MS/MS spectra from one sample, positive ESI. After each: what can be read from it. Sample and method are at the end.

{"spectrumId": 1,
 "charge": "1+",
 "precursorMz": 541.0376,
 "msms": [[541.039,0.71,"C27H27Br2O2+ precursor"],[461.111,0.58,"C27H26BrO2+ loss of HBr"],[433.120,0.08],[405.049,0.94,"C23H18BrO2+"],[401.090,0.08,"C25H22Br+"],[345.028,0.11,"C21H14Br+"],[322.172,0.33],[307.147,0.62],[294.104,0.20],[249.128,0.11,"C18H17O+"],[244.996,0.17,"C13H10Br+"],[237.091,1.00,"C16H13O2+"],[208.959,0.09,"C9H6BrO+"],[204.093,0.08]]}
Assignment: C27H27Br2O2+; most likely C27H26Br2O2 as [M+H]+. No structure assigned. RT 659 s.

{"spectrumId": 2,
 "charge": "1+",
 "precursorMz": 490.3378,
 "msms": [[313.237,0.64,"C18H33O4+"],[215.128,1.00,"C11H19O4+"],[201.112,0.11,"C10H17O4+"],[187.133,0.04,"C10H19O3+"],[161.081,0.05,"C7H13O4+"],[143.070,0.11,"C7H11O3+"],[135.117,0.04,"C10H15+"],[129.055,0.19,"C6H9O3+"],[111.044,0.25,"C6H7O2+"],[109.101,0.05,"C8H13+"],[101.060,0.05,"C5H9O2+"],[95.086,0.11,"C7H11+"],[83.049,0.04,"C5H7O+"],[81.070,0.14,"C6H9+"]]}
Assignment: C25H48NO8+; most likely C25H44O8 as [M+NH4]+. No structure assigned. RT 659 s.

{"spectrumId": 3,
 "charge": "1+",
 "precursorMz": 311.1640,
 "msms": [[311.164,1.00,"C20H23O3+ precursor"],[279.231,0.11],[255.102,0.04,"C16H15O3+ loss of C4H8"],[177.055,0.10,"C10H9O3+"],[161.096,1.00,"C11H13O+"],[135.117,0.04,"C10H15+"],[135.044,0.69,"C8H7O2+"],[123.117,0.04,"C9H15+"],[121.101,0.06,"C9H13+"],[109.101,0.07,"C8H13+"],[107.086,0.05],[95.086,0.09,"C7H11+"],[93.070,0.04],[81.070,0.09]]}
Assignment: Tentative: Avobenzone (C20H22O3, [M+H]+), c1cc(C(=O)CC(=O)c2ccc(C(C)(C)C)cc2)ccc1OC, or a close isomer. Belongs to Phenylpropanoids and polyketides / Linear 1,3-diarylpropanoids. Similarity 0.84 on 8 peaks. RT 662 s.

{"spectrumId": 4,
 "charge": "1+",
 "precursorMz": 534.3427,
 "msms": [[517.315,0.41,"C30H45O7+ loss of NH3"],[516.366,0.06],[461.254,0.23,"C26H37O7+ loss of C4H11N"],[373.007,0.04],[293.175,0.24,"C17H25O4+"],[290.806,0.05],[237.112,1.00,"C13H17O4+"],[209.117,0.72,"C12H17O3+"],[181.050,0.06,"C9H9O4+"],[161.133,0.05,"C12H17+"],[123.082,0.04],[121.101,0.06,"C9H13+"],[84.072,0.04],[81.070,0.05,"C6H9+"]]}
Assignment: C30H48NO7+; most likely C30H44O7 as [M+NH4]+. No structure assigned. RT 664 s.

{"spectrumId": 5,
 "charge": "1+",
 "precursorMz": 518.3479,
 "msms": [[518.345,0.04,"C30H48NO6+ precursor"],[501.322,0.27,"C30H45O6+ loss of NH3"],[295.192,0.05,"C17H27O4+"],[277.180,0.13,"C17H25O3+"],[221.117,1.00,"C13H17O3+"],[221.096,0.04,"C16H13O+"],[207.138,0.03],[203.106,0.05,"C13H15O2+"],[175.112,0.16,"C12H15O+"],[161.096,0.03],[123.080,0.03],[121.101,0.03],[95.086,0.04,"C7H11+"],[85.029,0.62,"C4H5O2+"]]}
Assignment: C30H48NO6+; most likely C30H44O6 as [M+NH4]+. No structure assigned. RT 666 s.

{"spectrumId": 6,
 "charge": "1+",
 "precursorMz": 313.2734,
 "msms": [[299.258,0.34,"C18H35O3+ loss of CH2"],[263.236,0.30,"C18H31O+ loss of CH6O2"],[245.227,0.41,"C18H29+ loss of CH8O3"],[155.143,0.67,"C10H19O+"],[137.132,0.25,"C10H17+"],[133.101,0.24,"C10H13+"],[123.117,0.25,"C9H15+"],[111.117,0.26,"C8H15+"],[109.101,0.56,"C8H13+"],[97.101,0.49,"C7H13+"],[95.086,1.00,"C7H11+"],[85.101,0.36,"C6H13+"],[83.086,0.52,"C6H11+"],[81.070,0.94,"C6H9+"]]}
Assignment: Composition C19H37O3+; not identified further. RT 675 s.

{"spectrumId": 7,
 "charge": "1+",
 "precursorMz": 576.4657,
 "msms": [[531.410,0.09,"C30H59O5S+ loss of C2H7N"],[447.348,0.03],[345.209,0.14],[291.198,0.05,"C15H31O3S+"],[273.189,0.05,"C15H29O2S+"],[262.253,0.05,"C18H32N+"],[123.011,0.07,"C3H7O3S+"],[111.117,0.07,"C8H15+"],[105.001,1.00,"C3H5O2S+"],[97.101,0.10,"C7H13+"],[85.101,0.12,"C6H13+"],[83.086,0.04],[81.070,0.02],[77.006,0.05,"C2H5OS+"]]}
Assignment: C32H66NO5S+; most likely C32H62O5S as [M+NH4]+. No structure assigned. Class: Carboxylic acids and derivatives. RT 676 s.

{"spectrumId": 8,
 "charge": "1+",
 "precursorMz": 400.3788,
 "msms": [[400.378,0.18,"C24H50NO3+ precursor"],[382.368,0.64,"C24H48NO2+ loss of H2O"],[325.310,0.07,"C21H41O2+ loss of C3H9NO"],[134.118,1.00,"C6H16NO2+"],[116.107,0.70,"C6H14NO+"],[98.096,0.62,"C6H12N+"],[95.086,0.02],[81.070,0.02]]}
Assignment: C24H50NO3+; most likely C24H49NO3 as [M+H]+. No structure assigned. Class: Fatty Acyls. RT 695 s.
Chance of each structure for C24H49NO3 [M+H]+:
- N,N-bis(2-hydroxypropyl)octadecanamide, CCCCCCCCCCCCCCCCCC(=O)N(CC(C)O)CC(C)O: 23%
- something else: 77%

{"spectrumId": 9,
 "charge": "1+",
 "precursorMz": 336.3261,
 "msms": [[336.326,0.37,"C22H42NO+ precursor"],[319.300,0.79,"C22H39O+ loss of NH3"],[301.289,0.49,"C22H37+ loss of H2O + NH3"],[147.117,0.20,"C11H15+"],[135.117,0.26,"C10H15+"],[133.101,0.25,"C10H13+"],[123.117,0.32,"C9H15+"],[121.101,0.32,"C9H13+"],[109.101,0.60,"C8H13+"],[97.101,0.49,"C7H13+"],[95.086,1.00,"C7H11+"],[93.070,0.21,"C7H9+"],[83.086,0.54,"C6H11+"],[81.070,0.85,"C6H9+"]]}
Assignment: Composition C22H42NO+; not identified further. RT 705 s.

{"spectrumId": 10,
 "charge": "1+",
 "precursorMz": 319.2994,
 "msms": [[319.299,1.00,"C22H39O+ precursor"],[301.287,0.21],[147.117,0.12,"C11H15+"],[137.133,0.12,"C10H17+"],[135.117,0.07,"C10H15+"],[133.101,0.10,"C10H13+"],[123.117,0.24,"C9H15+"],[121.101,0.14,"C9H13+"],[109.101,0.41,"C8H13+"],[107.086,0.13,"C8H11+"],[97.101,0.06,"C7H13+"],[95.086,0.76,"C7H11+"],[93.070,0.12,"C7H9+"],[81.070,0.59,"C6H9+"]]}
Assignment: Composition C22H39O+; not identified further. RT 706 s.

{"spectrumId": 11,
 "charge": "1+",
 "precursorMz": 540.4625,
 "msms": [[316.249,0.27,"C17H34NO4+"],[298.237,0.90,"C17H32NO3+"],[223.205,0.17,"C15H27O+"],[205.195,0.16,"C15H25+"],[149.133,0.19,"C11H17+"],[135.117,0.21,"C10H15+"],[123.117,0.14,"C9H15+"],[121.101,0.12,"C9H13+"],[109.101,0.27,"C8H13+"],[97.101,0.14,"C7H13+"],[95.086,0.15,"C7H11+"],[83.086,0.18,"C6H11+"],[81.070,0.17,"C6H9+"],[76.040,1.00,"C2H6NO2+"]]}
Assignment: Composition C32H62NO5+; not identified further. Class: Carboxylic acids and derivatives. RT 707 s.

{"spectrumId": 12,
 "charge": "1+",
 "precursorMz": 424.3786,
 "msms": [[424.378,0.51,"C26H50NO3+ precursor"],[392.353,0.46,"C25H46NO2+ loss of CH4O"],[364.358,0.26,"C24H46NO+ loss of C2H4O2"],[207.138,1.00,"C13H19O2+"],[186.222,0.30,"C12H28N+"],[179.143,0.35,"C12H19O+"],[161.133,0.20,"C12H17+"],[147.117,0.10,"C11H15+"],[137.133,0.11,"C10H17+"],[137.096,0.06,"C9H13O+"],[121.101,0.10,"C9H13+"],[107.086,0.06,"C8H11+"],[95.086,0.13,"C7H11+"],[83.086,0.11,"C6H11+"]]}
Assignment: C26H50NO3+; most likely C26H49NO3 as [M+H]+. No structure assigned. RT 713 s.

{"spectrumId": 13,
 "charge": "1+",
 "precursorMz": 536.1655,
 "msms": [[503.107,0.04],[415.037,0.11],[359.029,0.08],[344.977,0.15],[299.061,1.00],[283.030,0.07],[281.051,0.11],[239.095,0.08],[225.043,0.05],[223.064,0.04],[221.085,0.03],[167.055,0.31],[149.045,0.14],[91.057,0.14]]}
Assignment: No confident match or formula. RT 723 s.

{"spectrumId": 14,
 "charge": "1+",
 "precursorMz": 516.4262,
 "msms": [[203.128,1.00,"C10H19O4+"],[185.117,0.07,"C10H17O3+"],[157.122,0.05,"C9H17O2+"],[153.091,0.09,"C9H13O2+"],[135.080,0.09,"C9H11O+"],[125.096,0.29,"C8H13O+"],[107.086,0.08,"C8H11+"],[97.101,0.13,"C7H13+"]]}
Assignment: Composition C29H58NO6+; not identified further. Class: Fatty Acyls. RT 738 s.

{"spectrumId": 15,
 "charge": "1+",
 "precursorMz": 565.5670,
 "msms": [[565.567,0.11,"C36H73N2O2+ precursor"],[327.337,0.19,"C20H43N2O+"],[310.310,0.95,"C20H40NO+"],[309.326,0.29,"C20H41N2+"],[299.305,0.21,"C18H39N2O+"],[282.279,1.00,"C18H36NO+"],[281.295,0.34,"C18H37N2+"]]}
Assignment: Composition C36H73N2O2+; not identified further. Class: Fatty Acyls. RT 764 s.

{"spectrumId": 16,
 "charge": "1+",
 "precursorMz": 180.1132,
 "msms": [[180.113,1.00,"C9H14N3O+ precursor"],[163.087,0.14,"C9H11N2O+ loss of NH3"],[162.103,0.11,"C9H12N3+ loss of H2O"],[152.118,0.05,"C8H14N3+ loss of CO"],[139.086,0.10,"C7H11N2O+ loss of C2H3N"],[138.103,0.90,"C7H12N3+ loss of C2H2O"],[138.067,0.06,"C6H8N3O+ loss of C3H6"],[135.092,0.06,"C8H11N2+ loss of CH3NO"],[134.071,0.04,"C7H8N3+ loss of C2H6O"],[125.071,0.04,"C6H9N2O+ loss of C3H5N"],[124.087,0.13,"C6H10N3+ loss of C3H4O"],[121.076,0.14,"C7H9N2+ loss of C2H5NO"],[121.040,0.14,"C6H5N2O+ loss of C3H9N"],[97.076,0.08,"C5H9N2+ loss of C4H5NO"]]}
Assignment: C9H14N3O+; most likely C9H13N3O as [M+H]+. No structure assigned. RT 769 s.

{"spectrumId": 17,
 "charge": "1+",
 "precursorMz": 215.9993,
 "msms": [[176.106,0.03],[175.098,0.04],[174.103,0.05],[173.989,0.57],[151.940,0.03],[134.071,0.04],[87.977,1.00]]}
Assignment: Unassigned. RT 772 s.

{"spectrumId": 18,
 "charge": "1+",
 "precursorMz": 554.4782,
 "msms": [[330.264,0.20,"C18H36NO4+"],[312.253,0.43,"C18H34NO3+"],[311.295,0.02],[280.228,0.03],[252.232,0.06,"C16H30NO+"],[205.196,0.02],[149.133,0.03],[123.116,0.04],[109.101,0.06,"C8H13+"],[97.101,0.04],[95.086,0.04],[90.055,1.00,"C3H8NO2+"],[83.086,0.06,"C6H11+"],[81.070,0.03]]}
Assignment: Composition C33H64NO5+; not identified further. Class: Carboxylic acids and derivatives. RT 781 s.

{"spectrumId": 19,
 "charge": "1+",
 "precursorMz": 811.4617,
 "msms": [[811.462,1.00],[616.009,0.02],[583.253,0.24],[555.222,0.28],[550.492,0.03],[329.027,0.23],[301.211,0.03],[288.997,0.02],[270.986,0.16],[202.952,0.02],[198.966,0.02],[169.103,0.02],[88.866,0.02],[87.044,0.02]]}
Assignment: Unassigned. RT 784 s.

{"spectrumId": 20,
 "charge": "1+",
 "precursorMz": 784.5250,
 "msms": [[539.287,0.08,"C25H47O10S+"],[523.472,0.70,"C33H63O4+"],[511.255,0.10],[313.273,0.94,"C19H37O3+"],[285.242,1.00,"C17H33O3+"],[239.237,0.09,"C16H31O+"],[211.206,0.11,"C14H27O+"],[123.117,0.06,"C9H15+"],[109.101,0.15,"C8H13+"],[97.101,0.07,"C7H13+"],[95.086,0.23,"C7H11+"],[85.101,0.11,"C6H13+"],[83.086,0.09,"C6H11+"],[81.070,0.13,"C6H9+"]]}
Assignment: Fragments are those of a sulfoquinovosyldiacylglycerol. Mass fits SQDG 14:0_16:0, C39H74O12S, as [M+NH4]+. RT 785 s.

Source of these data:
Source given for the study: environmental samples
Acquired on: Q Exactive
Run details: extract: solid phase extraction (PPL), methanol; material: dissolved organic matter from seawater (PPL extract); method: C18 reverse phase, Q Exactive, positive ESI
Study: Lab ETNP 2017 and 2018
Keywords: DOM, marine metabolomes
MassIVE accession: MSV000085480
